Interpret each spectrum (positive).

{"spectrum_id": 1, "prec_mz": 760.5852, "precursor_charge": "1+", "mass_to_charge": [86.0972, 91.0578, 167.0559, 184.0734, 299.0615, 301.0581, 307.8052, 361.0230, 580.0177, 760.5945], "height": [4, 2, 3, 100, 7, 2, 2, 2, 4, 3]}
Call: phosphatidylcholine; PC 34:1; C42H82NO8P; [M+H]+. Retention 807 s. CE 25.

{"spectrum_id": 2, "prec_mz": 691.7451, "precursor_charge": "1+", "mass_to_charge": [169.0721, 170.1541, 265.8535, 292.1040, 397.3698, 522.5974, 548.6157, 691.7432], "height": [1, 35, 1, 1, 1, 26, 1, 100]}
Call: No annotation. Retention 809 s. CE 25.

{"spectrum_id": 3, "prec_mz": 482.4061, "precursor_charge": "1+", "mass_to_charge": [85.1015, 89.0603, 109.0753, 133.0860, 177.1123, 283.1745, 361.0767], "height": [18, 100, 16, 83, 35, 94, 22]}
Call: Ion C25H56NO7+, likely [M+NH4]+ of C25H52O7; structure open. (p = 0.92). Retention 814 s. CE 25.
Possible structures for C25H52O7 [M+NH4]+ (probability): CCCCCCCCCCCCCOCCOCCOCCOCCOCCOCCO 28%; CCCCCCCCCCCC(C)OCCOCCOCCOCCOCCOCCO (in silico) 6%; something else 66%

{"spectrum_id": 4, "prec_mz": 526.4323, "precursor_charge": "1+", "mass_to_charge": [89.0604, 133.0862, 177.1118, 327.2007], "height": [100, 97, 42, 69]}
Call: Ion C27H60NO8+, likely [M+NH4]+ of C27H56O8; structure open. Class: Organooxygen compounds. (p = 0.99). Retention 814 s. CE 25.
Possible structures for C27H56O8 [M+NH4]+ (probability): CCCCCCCCCCCCCOCCOCCOCCOCCOCCOCCOCCO 19%; CCCCCCCCCCCC(C)OCCOCCOCCOCCOCCOCCOCCO (in silico) 10%; something else 71%

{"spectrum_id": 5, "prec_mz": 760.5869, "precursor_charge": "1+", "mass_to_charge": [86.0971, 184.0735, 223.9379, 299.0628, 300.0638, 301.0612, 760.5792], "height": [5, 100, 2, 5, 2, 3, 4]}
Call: Fragments are those of a phosphatidylcholine. Mass fits PC 34:1, C42H82NO8P, as [M+H]+. Retention 815 s. CE 25.

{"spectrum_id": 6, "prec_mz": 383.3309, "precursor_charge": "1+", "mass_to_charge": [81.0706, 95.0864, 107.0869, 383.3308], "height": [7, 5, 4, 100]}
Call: Fragments: 107.0869 C8H11+, 95.0864 C7H11+, 81.0706 C6H9+. The ion is C27H43O+. (p = 0.95). Retention 822 s. CE 25.
Possible structures for C27H42O [M+H]+ (probability): 3,5-cholestadien-7-one, CC(C)CCCC(C)C1CCC2C3C(=O)C=C4C=CCCC4(C)C3CCC12C 38%; CC(C)CCCC(C)C1CCC2C3C(C=O)=C4C=CCCC4(C)C3CCC12C 15%; COC1CC2C3CCC(C(C)C=CC4CC4)C3(C)CCC2C2(C)CCC3CC312 7%; CC(C)CCCC(C)C1CCC2C3=CC=C4CC(=O)CCC4(C)C3CCC21C 5%; something else 35%

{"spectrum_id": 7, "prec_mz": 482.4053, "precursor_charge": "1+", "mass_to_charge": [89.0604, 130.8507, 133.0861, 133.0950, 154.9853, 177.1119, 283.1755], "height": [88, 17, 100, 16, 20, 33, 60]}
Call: Ion C25H56NO7+, likely [M+NH4]+ of C25H52O7; structure open. (p = 0.92). Retention 822 s. CE 25.
Possible structures for C25H52O7 [M+NH4]+ (probability): CCCCCCCCCCCCCOCCOCCOCCOCCOCCOCCO 28%; CCCCCCCCCCCC(C)OCCOCCOCCOCCOCCOCCO (in silico) 6%; something else 66%

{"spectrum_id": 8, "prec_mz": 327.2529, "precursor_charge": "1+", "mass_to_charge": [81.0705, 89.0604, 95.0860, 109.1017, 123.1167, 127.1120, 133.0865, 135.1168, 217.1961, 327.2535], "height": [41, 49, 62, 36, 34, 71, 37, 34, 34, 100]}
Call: The ion is C19H35O4+. (p = 1.00). Retention 822 s. CE 25.

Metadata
Mass spectrometer: Thermo Q Exactive Orbitrap
Sample: method: positive ion mode; run type: pooled QC; chromatography: Reversed phase; ACQUITY UPLC CSH C18 (150 x 2.1mm,1.7um); material: Renal cancer cells (RCC4)
Title: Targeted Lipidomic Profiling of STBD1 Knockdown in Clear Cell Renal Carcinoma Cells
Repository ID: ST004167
